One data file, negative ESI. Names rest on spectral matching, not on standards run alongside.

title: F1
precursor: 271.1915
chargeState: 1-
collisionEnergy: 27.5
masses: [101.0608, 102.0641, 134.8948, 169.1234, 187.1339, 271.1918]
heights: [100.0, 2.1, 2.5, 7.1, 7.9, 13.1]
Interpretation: C15H27O4-; most likely C15H28O4 as [M-H]-. No structure assigned. Confidence 0.90.
Candidates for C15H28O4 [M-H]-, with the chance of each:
37% 3-pentanoyloxydecanoic acid, CCCCCCCC(CC(=O)O)OC(=O)CCCC
63% not listed
Peaks:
101.0608 = C5H9O2- (loss of C10H18O2)
169.1234 = C10H17O2- (loss of C5H10O2)
187.1339 = C10H19O3- (loss of C5H8O)
271.1918 = precursor

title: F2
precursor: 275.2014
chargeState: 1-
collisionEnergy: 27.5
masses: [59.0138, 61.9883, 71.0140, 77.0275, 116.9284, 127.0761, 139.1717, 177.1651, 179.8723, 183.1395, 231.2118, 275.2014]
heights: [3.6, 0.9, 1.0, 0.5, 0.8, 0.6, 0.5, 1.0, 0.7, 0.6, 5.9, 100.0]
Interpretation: Composition C18H27O2-; not identified further. Class: Fatty Acyls. Confidence 1.00.
Peaks:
59.0138 = C2H3O2-
71.0140 = C3H3O2-
127.0761 = C7H11O2- (loss of C11H16)
177.1651 = C13H21- (loss of C5H6O2)
183.1395 = C11H19O2- (loss of C7H8)
231.2118 = C17H27- (loss of CO2)
275.2014 = precursor

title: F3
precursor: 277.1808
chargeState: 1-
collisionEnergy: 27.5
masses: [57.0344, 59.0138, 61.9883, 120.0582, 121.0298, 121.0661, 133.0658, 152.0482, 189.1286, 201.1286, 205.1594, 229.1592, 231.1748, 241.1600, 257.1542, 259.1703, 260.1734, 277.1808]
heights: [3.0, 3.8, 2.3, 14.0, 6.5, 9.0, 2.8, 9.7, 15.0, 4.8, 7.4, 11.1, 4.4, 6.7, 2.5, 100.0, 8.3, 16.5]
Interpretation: C17H25O3-; most likely C17H26O3 as [M-H]-. No structure assigned. Confidence 0.94.
Peaks:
120.0582 = C8H8O-•
121.0298 = C7H5O2- (loss of C10H20O)
121.0661 = C8H9O- (loss of C9H16O2)
189.1286 = C13H17O- (loss of C4H8O2)
201.1286 = C14H17O- (loss of C3H8O2)
205.1594 = C14H21O- (loss of C3H4O2)
241.1600 = C17H21O- (loss of 2 H2O)
259.1703 = C17H23O2- (loss of H2O)
277.1808 = precursor

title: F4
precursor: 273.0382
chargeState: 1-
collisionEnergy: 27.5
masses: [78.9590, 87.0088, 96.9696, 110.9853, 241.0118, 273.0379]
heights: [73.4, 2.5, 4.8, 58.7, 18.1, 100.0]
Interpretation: C7H14O9P-; most likely C7H15O9P as [M-H]-. No structure assigned. Confidence 1.00.
Candidates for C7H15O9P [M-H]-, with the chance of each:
47% COP(=O)(O)OC1C(O)C(O)C(O)C(O)C1O
13% COP(=O)(O)OC1OC(CO)C(O)C(O)C1O
4% COP(=O)(O)OCC1OC(O)C(O)C(O)C1O
36% not listed
Peaks:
78.9590 = O3P- (loss of C7H14O6)
96.9696 = H2O4P- (loss of C7H12O5)
110.9853 = CH4O4P- (loss of C6H10O5)
241.0118 = C6H10O8P- (loss of CH4O)
273.0379 = precursor

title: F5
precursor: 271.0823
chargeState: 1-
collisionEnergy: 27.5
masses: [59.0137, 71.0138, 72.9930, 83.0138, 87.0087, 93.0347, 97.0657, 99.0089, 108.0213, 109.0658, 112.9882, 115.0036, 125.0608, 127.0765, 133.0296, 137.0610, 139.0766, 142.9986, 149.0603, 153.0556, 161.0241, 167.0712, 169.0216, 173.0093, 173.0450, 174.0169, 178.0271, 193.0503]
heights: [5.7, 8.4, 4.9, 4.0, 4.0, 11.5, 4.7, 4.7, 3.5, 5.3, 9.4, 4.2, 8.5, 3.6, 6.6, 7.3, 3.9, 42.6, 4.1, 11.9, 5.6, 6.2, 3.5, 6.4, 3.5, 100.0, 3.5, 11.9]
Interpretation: C12H15O7-; most likely C12H16O7 as [M-H]-. No structure assigned. Confidence 0.87.
Peaks:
59.0137 = C2H3O2-
71.0138 = C3H3O2-
72.9930 = C2HO3- (loss of C10H14O4)
83.0138 = C4H3O2- (loss of C8H12O5)
87.0087 = C3H3O3- (loss of C9H12O4)
93.0347 = C6H5O- (loss of C6H10O6)
97.0657 = C6H9O- (loss of C6H6O6)
99.0089 = C4H3O3- (loss of C8H12O4)
109.0658 = C7H9O- (loss of C5H6O6)
112.9882 = C4HO4- (loss of C8H14O3)
115.0036 = C4H3O4- (loss of C8H12O3)
125.0608 = C7H9O2- (loss of C5H6O5)
133.0296 = C8H5O2- (loss of C4H10O5)
137.0610 = C8H9O2- (loss of C4H6O5)
142.9986 = C5H3O5- (loss of C7H12O2)
149.0603 = C9H9O2- (loss of C3H6O5)
153.0556 = C8H9O3- (loss of C4H6O4)
161.0241 = C9H5O3- (loss of C3H10O4)
167.0712 = C9H11O3- (loss of C3H4O4)
173.0093 = C6H5O6- (loss of C6H10O)
174.0169 = C6H6O6-•
193.0503 = C10H9O4- (loss of C2H6O3)

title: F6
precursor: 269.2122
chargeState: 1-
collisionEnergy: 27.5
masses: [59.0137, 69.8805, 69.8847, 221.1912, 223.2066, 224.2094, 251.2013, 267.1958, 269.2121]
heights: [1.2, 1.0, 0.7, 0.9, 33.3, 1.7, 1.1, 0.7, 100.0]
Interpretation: Composition C16H29O3-; not identified further. Confidence 1.00.
Peaks:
223.2066 = C15H27O- (loss of CH2O2)
269.2121 = precursor

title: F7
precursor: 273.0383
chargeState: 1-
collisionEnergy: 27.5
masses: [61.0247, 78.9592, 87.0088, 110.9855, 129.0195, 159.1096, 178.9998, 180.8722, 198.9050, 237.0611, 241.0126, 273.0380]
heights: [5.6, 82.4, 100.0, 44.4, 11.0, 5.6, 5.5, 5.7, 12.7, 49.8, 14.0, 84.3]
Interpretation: C7H14O9P-; most likely C7H15O9P as [M-H]-. No structure assigned. Confidence 0.94.
Candidates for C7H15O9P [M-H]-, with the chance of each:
41% COP(=O)(O)OC1C(O)C(O)C(O)C(O)C1O
12% COP(=O)(O)OCC1OC(O)C(O)C(O)C1O
7% COP(=O)(O)OC1OC(CO)C(O)C(O)C1O
4% COC1OC(COP(=O)(O)O)C(O)C(O)C1O
36% not listed
Peaks:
78.9592 = O3P- (loss of C7H14O6)
87.0088 = C3H3O3- (loss of C4H11O6P)
110.9855 = CH4O4P- (loss of C6H10O5)
129.0195 = C5H5O4- (loss of C2H9O5P)
241.0126 = C6H10O8P- (loss of CH4O)
273.0380 = precursor

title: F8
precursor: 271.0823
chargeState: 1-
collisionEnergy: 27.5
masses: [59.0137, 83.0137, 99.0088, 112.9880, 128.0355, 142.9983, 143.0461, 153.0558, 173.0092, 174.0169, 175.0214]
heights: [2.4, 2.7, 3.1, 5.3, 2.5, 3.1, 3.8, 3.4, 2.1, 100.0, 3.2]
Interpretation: C12H15O7-; most likely C12H16O7 as [M-H]-. No structure assigned. Confidence 0.71.
Peaks:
112.9880 = C4HO4- (loss of C8H14O3)
174.0169 = C6H6O6-•

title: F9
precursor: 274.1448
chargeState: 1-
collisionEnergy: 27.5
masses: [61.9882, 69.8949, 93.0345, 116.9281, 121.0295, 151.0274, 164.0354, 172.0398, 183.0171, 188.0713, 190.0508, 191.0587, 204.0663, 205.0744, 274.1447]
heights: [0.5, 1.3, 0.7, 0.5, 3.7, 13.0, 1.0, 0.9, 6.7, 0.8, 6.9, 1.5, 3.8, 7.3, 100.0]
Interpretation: C16H20NO3-; most likely C16H21NO3 as [M-H]-. No structure assigned. Class: Benzene and substituted derivatives. Confidence 0.98.
Candidates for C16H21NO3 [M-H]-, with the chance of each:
24% CC(C)=CCCC(C)=CCc1cc([N+](=O)[O-])ccc1O (in silico)
76% not listed
Peaks:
93.0345 = C6H5O- (loss of C10H15NO2)
121.0295 = C7H5O2- (loss of C9H15NO)
151.0274 = C7H5NO3-•
164.0354 = C8H6NO3- (loss of C8H14)
188.0713 = C11H10NO2- (loss of C5H10O)
190.0508 = C10H8NO3- (loss of C6H12)
191.0587 = C10H9NO3-•
204.0663 = C11H10NO3- (loss of C5H10)
205.0744 = C11H11NO3-•
274.1447 = precursor

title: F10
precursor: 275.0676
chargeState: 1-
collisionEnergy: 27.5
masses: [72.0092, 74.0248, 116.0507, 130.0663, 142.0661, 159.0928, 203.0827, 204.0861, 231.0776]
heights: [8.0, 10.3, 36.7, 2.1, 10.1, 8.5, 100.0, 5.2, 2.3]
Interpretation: C13H11N2O5-; most likely C13H12N2O5 as [M-H]-. No structure assigned. Confidence 0.99.
Candidates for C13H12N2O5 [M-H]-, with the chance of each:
19% O=C(O)C(=O)NC(Cc1c[nH]c2ccccc12)C(=O)O (in silico)
81% not listed
Peaks:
72.0092 = C2H2NO2-
74.0248 = C2H4NO2-
116.0507 = C8H6N- (loss of C5H5NO5)
142.0661 = C10H8N- (loss of C3H3NO5)
159.0928 = C10H11N2- (loss of C3O5)
203.0827 = C11H11N2O2- (loss of C2O3)

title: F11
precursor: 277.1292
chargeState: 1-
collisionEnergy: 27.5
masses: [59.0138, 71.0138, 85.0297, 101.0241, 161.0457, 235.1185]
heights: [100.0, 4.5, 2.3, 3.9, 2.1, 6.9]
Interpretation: C12H21O7-; most likely C12H22O7 as [M-H]-. No structure assigned. Confidence 0.96.
Peaks:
59.0138 = C2H3O2-
71.0138 = C3H3O2-
235.1185 = C10H19O6- (loss of C2H2O)

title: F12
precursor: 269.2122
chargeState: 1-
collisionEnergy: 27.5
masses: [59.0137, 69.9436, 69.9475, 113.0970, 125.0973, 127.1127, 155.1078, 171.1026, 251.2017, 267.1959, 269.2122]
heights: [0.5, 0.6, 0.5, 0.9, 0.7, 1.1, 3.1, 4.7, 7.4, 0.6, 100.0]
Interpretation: Composition C16H29O3-; not identified further. Confidence 1.00.
Peaks:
59.0137 = C2H3O2-
113.0970 = C7H13O- (loss of C9H16O2)
125.0973 = C8H13O- (loss of C8H16O2)
127.1127 = C8H15O- (loss of C8H14O2)
155.1078 = C9H15O2- (loss of C7H14O)
171.1026 = C9H15O3- (loss of C7H14)
251.2017 = C16H27O2- (loss of H2O)
269.2122 = precursor

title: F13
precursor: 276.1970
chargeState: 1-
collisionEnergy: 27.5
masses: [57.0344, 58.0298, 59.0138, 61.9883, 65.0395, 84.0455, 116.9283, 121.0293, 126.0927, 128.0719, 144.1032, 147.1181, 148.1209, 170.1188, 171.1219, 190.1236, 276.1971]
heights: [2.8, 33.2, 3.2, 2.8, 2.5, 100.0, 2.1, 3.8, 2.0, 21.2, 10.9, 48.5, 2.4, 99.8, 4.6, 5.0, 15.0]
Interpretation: Composition C17H26NO2-; not identified further. Confidence 1.00.
Peaks:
58.0298 = C2H4NO-
84.0455 = C4H6NO- (loss of C13H20O)
128.0719 = C6H10NO2- (loss of C11H16)
144.1032 = C7H14NO2- (loss of C10H12)
147.1181 = C11H15- (loss of C6H11NO2)
170.1188 = C9H16NO2- (loss of C8H10)
190.1236 = C12H16NO- (loss of C5H10O)
276.1971 = precursor

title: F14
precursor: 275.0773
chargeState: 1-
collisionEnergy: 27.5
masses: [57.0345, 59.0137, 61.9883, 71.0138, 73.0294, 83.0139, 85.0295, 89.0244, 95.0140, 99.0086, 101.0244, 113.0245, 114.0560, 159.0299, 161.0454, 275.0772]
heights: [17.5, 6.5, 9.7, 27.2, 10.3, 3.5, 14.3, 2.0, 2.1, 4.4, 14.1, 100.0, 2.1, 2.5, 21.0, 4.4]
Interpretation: Composition C11H15O8-; not identified further. Confidence 1.00.
Peaks:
57.0345 = C3H5O-
59.0137 = C2H3O2-
71.0138 = C3H3O2-
73.0294 = C3H5O2-
85.0295 = C4H5O2- (loss of C7H10O6)
99.0086 = C4H3O3- (loss of C7H12O5)
101.0244 = C4H5O3- (loss of C7H10O5)
113.0245 = C5H5O3- (loss of C6H10O5)
161.0454 = C6H9O5- (loss of C5H6O3)
275.0772 = precursor

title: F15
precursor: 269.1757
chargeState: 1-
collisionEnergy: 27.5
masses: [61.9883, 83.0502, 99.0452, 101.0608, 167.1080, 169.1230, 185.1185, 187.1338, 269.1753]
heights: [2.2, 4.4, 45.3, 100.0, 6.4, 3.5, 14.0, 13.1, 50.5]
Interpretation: C15H25O4-; most likely C15H26O4 as [M-H]-. No structure assigned. Confidence 0.98.
Candidates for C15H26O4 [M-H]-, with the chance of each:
11% CCCCC(=O)OCCCCCCCC=CC(=O)O (in silico)
3% CC=C(C)C(=O)OCCCCCCCCCC(=O)O (in silico)
86% not listed
Peaks:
83.0502 = C5H7O- (loss of C10H18O3)
99.0452 = C5H7O2- (loss of C10H18O2)
101.0608 = C5H9O2- (loss of C10H16O2)
167.1080 = C10H15O2- (loss of C5H10O2)
185.1185 = C10H17O3- (loss of C5H8O)
187.1338 = C10H19O3- (loss of C5H6O)
269.1753 = precursor

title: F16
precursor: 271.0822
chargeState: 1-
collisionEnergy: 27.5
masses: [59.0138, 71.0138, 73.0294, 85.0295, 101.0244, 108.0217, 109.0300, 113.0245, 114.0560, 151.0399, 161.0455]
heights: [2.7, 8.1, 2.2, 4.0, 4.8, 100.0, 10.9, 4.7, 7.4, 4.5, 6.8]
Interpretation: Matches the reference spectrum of Arbutin. Formula C12H16O7, ion [M-H]-, structure OCC1OC(Oc2ccc(O)cc2)C(O)C(O)C1O. Regioisomers cannot be ruled out by MS2.
Peaks:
59.0138 = C2H3O2-
71.0138 = C3H3O2-
73.0294 = C3H5O2- (loss of C9H10O5)
85.0295 = C4H5O2- (loss of C8H10O5)
101.0244 = C4H5O3- (loss of C8H10O4)
108.0217 = C6H4O2-•
109.0300 = C6H5O2- (loss of C6H10O5)
113.0245 = C5H5O3- (loss of C7H10O4)
151.0399 = C8H7O3- (loss of C4H8O4)
161.0455 = C6H9O5- (loss of C6H6O2)

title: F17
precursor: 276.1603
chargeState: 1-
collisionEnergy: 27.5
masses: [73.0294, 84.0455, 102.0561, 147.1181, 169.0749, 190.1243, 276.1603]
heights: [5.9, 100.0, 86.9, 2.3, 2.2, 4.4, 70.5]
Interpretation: Composition C16H22NO3-; not identified further. Confidence 0.96.
Peaks:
73.0294 = C3H5O2-
84.0455 = C4H6NO- (loss of C12H16O2)
102.0561 = C4H8NO2- (loss of C12H14O)
190.1243 = C12H16NO- (loss of C4H6O2)
276.1603 = precursor

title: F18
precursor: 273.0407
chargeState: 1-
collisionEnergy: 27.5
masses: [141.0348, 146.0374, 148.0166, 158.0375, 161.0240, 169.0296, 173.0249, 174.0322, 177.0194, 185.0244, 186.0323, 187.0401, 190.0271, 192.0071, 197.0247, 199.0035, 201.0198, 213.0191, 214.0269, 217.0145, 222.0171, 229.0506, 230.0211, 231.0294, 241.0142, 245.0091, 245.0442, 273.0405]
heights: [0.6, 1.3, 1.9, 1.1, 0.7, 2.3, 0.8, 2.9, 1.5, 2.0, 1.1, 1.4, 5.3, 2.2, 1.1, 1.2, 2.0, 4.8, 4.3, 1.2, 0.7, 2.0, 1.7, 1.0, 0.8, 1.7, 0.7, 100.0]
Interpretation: Composition C14H9O6-; not identified further. Confidence 0.99.
Peaks:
146.0374 = C9H6O2-•
158.0375 = C10H6O2-•
161.0240 = C9H5O3- (loss of C5H4O3)
174.0322 = C10H6O3-•
177.0194 = C9H5O4- (loss of C5H4O2)
186.0323 = C11H6O3-•
187.0401 = C11H7O3- (loss of C3H2O3)
190.0271 = C10H6O4-•
222.0171 = C10H6O6-•
229.0506 = C13H9O4- (loss of CO2)
273.0405 = precursor

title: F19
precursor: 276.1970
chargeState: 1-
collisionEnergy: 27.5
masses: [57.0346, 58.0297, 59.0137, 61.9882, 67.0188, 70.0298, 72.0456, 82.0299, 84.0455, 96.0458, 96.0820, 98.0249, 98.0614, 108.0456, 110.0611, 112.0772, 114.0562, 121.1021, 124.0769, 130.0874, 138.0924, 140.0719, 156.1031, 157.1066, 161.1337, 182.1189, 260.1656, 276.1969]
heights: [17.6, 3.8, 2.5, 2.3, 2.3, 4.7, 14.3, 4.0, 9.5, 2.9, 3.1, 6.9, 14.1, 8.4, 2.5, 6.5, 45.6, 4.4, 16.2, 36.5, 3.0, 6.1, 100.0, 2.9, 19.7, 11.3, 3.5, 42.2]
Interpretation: Composition C17H26NO2-; not identified further. Confidence 0.99.
Peaks:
57.0346 = C3H5O-
70.0298 = C3H4NO-
72.0456 = C3H6NO-
82.0299 = C4H4NO- (loss of C13H22O)
84.0455 = C4H6NO- (loss of C13H20O)
98.0249 = C4H4NO2- (loss of C13H22)
98.0614 = C5H8NO- (loss of C12H18O)
108.0456 = C6H6NO- (loss of C11H20O)
112.0772 = C6H10NO- (loss of C11H16O)
114.0562 = C5H8NO2- (loss of C12H18)
121.1021 = C9H13- (loss of C8H13NO2)
124.0769 = C7H10NO- (loss of C10H16O)
130.0874 = C6H12NO2- (loss of C11H14)
140.0719 = C7H10NO2- (loss of C10H16)
156.1031 = C8H14NO2- (loss of C9H12)
161.1337 = C12H17- (loss of C5H9NO2)
182.1189 = C10H16NO2- (loss of C7H10)
276.1969 = precursor

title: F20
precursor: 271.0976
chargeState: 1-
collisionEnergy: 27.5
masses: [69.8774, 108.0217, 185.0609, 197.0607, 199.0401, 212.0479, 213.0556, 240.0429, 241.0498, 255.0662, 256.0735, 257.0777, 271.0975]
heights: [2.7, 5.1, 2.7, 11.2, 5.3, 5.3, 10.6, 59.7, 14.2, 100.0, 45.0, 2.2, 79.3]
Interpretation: Composition C16H15O4-; not identified further. Confidence 0.99.
Peaks:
197.0607 = C13H9O2- (loss of C3H6O2)
199.0401 = C12H7O3- (loss of C4H8O)
213.0556 = C13H9O3- (loss of C3H6O)
255.0662 = C15H11O4- (loss of CH4)
271.0975 = precursor

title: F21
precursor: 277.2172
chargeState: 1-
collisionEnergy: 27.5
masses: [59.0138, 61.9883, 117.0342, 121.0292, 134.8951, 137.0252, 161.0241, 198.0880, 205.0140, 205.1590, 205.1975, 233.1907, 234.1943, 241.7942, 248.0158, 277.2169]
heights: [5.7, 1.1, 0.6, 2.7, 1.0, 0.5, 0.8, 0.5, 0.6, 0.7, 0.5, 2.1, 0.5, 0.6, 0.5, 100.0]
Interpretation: Composition C18H29O2-; not identified further. Confidence 0.97.
Peaks:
59.0138 = C2H3O2-
117.0342 = C8H5O- (loss of C10H24O)
121.0292 = C7H5O2- (loss of C11H24)
205.1975 = C15H25- (loss of C3H4O2)
233.1907 = C16H25O- (loss of C2H4O)
277.2169 = precursor

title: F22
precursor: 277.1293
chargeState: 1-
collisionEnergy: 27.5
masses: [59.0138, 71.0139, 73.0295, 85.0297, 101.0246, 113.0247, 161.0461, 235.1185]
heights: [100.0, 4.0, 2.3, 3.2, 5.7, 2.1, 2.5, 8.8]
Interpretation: C12H21O7-; most likely C12H22O7 as [M-H]-. No structure assigned. Confidence 0.96.
Peaks:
59.0138 = C2H3O2-
71.0139 = C3H3O2-
101.0246 = C4H5O3- (loss of C8H16O4)
235.1185 = C10H19O6- (loss of C2H2O)

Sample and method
Species named by the depositors: Zanthoxylum armatum
Acquired on: Q Exactive
Project: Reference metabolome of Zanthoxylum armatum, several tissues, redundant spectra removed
